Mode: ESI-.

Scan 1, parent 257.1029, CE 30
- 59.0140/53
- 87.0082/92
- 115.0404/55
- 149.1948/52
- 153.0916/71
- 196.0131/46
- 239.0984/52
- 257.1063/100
Peaks explained: 153.0916 C9H13O2-, 115.0404 C5H7O3-, 87.0082 C3H3O3-, 59.0140 C2H3O2-. Ion formula C12H17O6-; adduct and structure open. Confidence 0.94. Elutes at 28.2 min.

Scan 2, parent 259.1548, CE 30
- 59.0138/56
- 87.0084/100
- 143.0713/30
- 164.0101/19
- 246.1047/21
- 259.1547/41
Main product ions: 87.0084 C3H3O3-, 59.0138 C2H3O2-. Ion formula C13H23O5-; adduct and structure open. Confidence 0.97. Elutes at 28.2 min.

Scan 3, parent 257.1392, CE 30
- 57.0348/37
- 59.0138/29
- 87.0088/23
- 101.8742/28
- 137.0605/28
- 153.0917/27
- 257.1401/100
Ion formula C13H21O5-; adduct and structure open. Confidence 1.00. Elutes at 28.2 min.

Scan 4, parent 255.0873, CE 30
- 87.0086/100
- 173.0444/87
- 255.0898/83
Ion formula C12H15O6-; adduct and structure open. Confidence 0.97. Elutes at 28.2 min.

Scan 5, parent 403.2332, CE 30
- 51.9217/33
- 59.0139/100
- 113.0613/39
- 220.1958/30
Assigned ions: 113.0613 C6H9O2-, 59.0139 C2H3O2-. Ion formula C20H35O8-; adduct and structure open. Confidence 0.98. Elutes at 28.2 min.

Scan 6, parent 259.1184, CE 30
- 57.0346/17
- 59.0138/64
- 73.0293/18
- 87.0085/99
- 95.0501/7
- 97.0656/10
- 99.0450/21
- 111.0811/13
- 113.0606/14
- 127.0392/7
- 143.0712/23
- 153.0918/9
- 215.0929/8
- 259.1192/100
Peaks explained: 143.0712 C7H11O3-, 87.0085 C3H3O3-, 59.0138 C2H3O2-. Ion formula C12H19O6-; adduct and structure open. Confidence 1.00. Elutes at 28.3 min.

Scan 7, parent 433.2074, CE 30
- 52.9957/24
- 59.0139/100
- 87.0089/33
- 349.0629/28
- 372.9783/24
Main product ions: 87.0089 C3H3O3-, 59.0139 C2H3O2-. Ion formula C20H33O10-; adduct and structure open. Confidence 0.90. Elutes at 28.2 min.

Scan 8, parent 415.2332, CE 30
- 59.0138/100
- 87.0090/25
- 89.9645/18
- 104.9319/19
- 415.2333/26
Fragments: 87.0090 C3H3O3-, 59.0138 C2H3O2-. Ion formula C21H35O8-; adduct and structure open. Confidence 0.92. Elutes at 28.2 min.

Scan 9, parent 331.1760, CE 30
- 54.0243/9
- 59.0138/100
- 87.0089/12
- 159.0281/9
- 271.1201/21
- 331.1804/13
Fragment formulas: 87.0089 C3H3O3-, 59.0138 C2H3O2-. Ion formula C16H27O7-; adduct and structure open. Confidence 0.98. Elutes at 28.3 min.

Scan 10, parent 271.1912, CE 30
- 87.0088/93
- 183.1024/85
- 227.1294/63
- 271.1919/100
Assigned ions: 227.1294 C12H19O4-, 183.1024 C10H15O3-, 87.0088 C3H3O3-. Ion formula C15H27O4-; adduct and structure open. Confidence 0.95. Elutes at 28.2 min.

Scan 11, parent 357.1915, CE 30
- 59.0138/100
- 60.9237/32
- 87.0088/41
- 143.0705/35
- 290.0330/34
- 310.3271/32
Main product ions: 143.0705 C7H11O3-, 87.0088 C3H3O3-, 59.0138 C2H3O2-. Ion formula C18H29O7-; adduct and structure open. Confidence 0.99. Elutes at 28.2 min.

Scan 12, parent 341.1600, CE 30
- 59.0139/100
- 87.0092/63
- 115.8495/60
Main product ions: 87.0092 C3H3O3-, 59.0139 C2H3O2-. Ion formula C17H25O7-; adduct and structure open. Confidence 0.92. Elutes at 28.2 min.

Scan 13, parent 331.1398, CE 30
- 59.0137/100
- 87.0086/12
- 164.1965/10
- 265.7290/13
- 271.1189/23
Main product ions: 271.1189 C13H19O6-, 87.0086 C3H3O3-, 59.0137 C2H3O2-. Ion formula C15H23O8-; adduct and structure open. Confidence 0.99. Elutes at 28.2 min.

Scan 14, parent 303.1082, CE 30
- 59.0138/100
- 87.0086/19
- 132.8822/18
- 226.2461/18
Fragment formulas: 87.0086 C3H3O3-, 59.0138 C2H3O2-. Ion formula C13H19O8-; adduct and structure open. Confidence 0.91. Elutes at 28.3 min.

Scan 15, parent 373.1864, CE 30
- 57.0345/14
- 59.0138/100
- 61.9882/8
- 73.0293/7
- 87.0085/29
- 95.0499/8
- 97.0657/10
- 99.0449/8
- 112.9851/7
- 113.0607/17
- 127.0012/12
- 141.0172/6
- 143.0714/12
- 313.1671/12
Ion formula C18H29O8-; adduct and structure open. Confidence 1.00. Elutes at 28.2 min.

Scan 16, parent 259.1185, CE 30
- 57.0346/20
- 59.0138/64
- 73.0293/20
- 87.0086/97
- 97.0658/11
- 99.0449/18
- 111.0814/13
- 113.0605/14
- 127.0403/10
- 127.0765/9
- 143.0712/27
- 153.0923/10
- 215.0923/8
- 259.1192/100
Fragment formulas: 143.0712 C7H11O3-, 87.0086 C3H3O3-, 73.0293 C3H5O2-, 59.0138 C2H3O2-. Ion formula C12H19O6-; adduct and structure open. Confidence 0.99. Elutes at 28.2 min.

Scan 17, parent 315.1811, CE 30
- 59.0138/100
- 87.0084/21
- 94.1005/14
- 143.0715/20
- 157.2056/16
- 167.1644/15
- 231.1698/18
Peaks explained: 87.0084 C3H3O3-, 59.0138 C2H3O2-. Ion formula C16H27O6-; adduct and structure open. Confidence 0.99. Elutes at 28.2 min.

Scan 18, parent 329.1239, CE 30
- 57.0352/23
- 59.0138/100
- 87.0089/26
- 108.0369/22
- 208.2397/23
Fragments: 87.0089 C3H3O3-, 59.0138 C2H3O2-, 57.0352 C3H5O-. Ion formula C15H21O8-; adduct and structure open. Confidence 0.92. Elutes at 28.2 min.

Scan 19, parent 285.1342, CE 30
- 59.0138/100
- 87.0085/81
Assigned ions: 87.0085 C3H3O3-, 59.0138 C2H3O2-. Ion formula C14H21O6-; adduct and structure open. Confidence 0.98. Elutes at 28.2 min.

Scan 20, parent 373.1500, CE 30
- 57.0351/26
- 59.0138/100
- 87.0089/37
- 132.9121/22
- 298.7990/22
Peaks explained: 87.0089 C3H3O3-, 59.0138 C2H3O2-. Ion formula C17H25O9-; adduct and structure open. Confidence 0.91. Elutes at 28.2 min.

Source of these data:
Species: Caenorhabditis elegans
Acquired on: Thermo Orbitrap ID-X Tribrid
Sample: medium: NGM plates with OP50, 51 mM NaCl; method: negative mode lipidomics, C18; material: whole worms (day 1 adults); time: day 1 adult; genotype: wild type; sample source: C.Elegans tissue
Data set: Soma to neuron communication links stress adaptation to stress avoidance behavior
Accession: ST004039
